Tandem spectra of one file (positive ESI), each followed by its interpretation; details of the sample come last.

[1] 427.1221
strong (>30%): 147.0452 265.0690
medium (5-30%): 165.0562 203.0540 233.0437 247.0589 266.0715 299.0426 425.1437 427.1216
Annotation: Likely formula C17H24O11 ([M+Na]+, ion C17H24NaO11+). Estimated probability 0.94. Retention 3.0 min.
Assigned peaks: m/z 147.0452 C9H7O2+; m/z 165.0562 C9H9O3+; m/z 203.0540 C6H12NaO6+; m/z 233.0437 C10H10NaO5+; m/z 247.0589 C11H12NaO5+; m/z 265.0690 C11H14NaO6+; m/z 299.0426 C12H11O9+; m/z 427.1216 C17H24NaO11+ (precursor)

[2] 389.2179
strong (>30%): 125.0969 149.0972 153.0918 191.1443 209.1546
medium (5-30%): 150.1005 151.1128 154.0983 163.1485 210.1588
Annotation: Likely formula C19H32O8 ([M+H]+, ion C19H33O8+). Likely class: Fatty Acyls. Estimated probability 0.99. Retention 3.2 min.
Assigned peaks: m/z 125.0969 C8H13O+; m/z 149.0972 C10H13O+; m/z 151.1128 C10H15O+; m/z 153.0918 C9H13O2+; m/z 163.1485 C12H19+; m/z 191.1443 C13H19O+; m/z 209.1546 C13H21O2+

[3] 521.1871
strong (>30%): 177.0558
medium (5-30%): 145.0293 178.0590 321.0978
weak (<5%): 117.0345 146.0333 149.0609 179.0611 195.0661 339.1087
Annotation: Likely formula C22H32O14 ([M+H]+, ion C22H33O14+). Likely class: Fatty Acyls. Estimated probability 0.99. Retention 3.1 min.
Ranked candidates for C22H32O14 [M+H]+: COc1cc(C=CC(=O)OCC2OC(OCC(O)C(O)C(O)C(O)CO)C(O)C(O)C2O)ccc1O (in silico): 18%; other: 82%
Assigned peaks: m/z 145.0293 C9H5O2+; m/z 177.0558 C10H9O3+; m/z 339.1087 C16H19O8+

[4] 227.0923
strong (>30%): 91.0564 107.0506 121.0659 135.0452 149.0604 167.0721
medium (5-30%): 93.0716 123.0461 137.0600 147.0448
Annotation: Composition C11H15O5+; not identified further. Estimated probability 0.99. Retention 3.1 min.
Assigned peaks: m/z 107.0506 C7H7O+; m/z 121.0659 C8H9O+; m/z 135.0452 C8H7O2+; m/z 137.0600 C8H9O2+; m/z 147.0448 C9H7O2+; m/z 149.0604 C9H9O2+; m/z 167.0721 C9H11O3+

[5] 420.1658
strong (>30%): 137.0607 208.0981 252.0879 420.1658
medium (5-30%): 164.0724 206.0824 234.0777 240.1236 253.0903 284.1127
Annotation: No confident match or formula. Retention 3.2 min.

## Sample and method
Source given for the study: food metagenome
MS platform: maXis
Method: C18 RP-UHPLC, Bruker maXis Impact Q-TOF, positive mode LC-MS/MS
Extract: ethanol
Material: food and beverage
Project: Global Foodomics dataset 3500
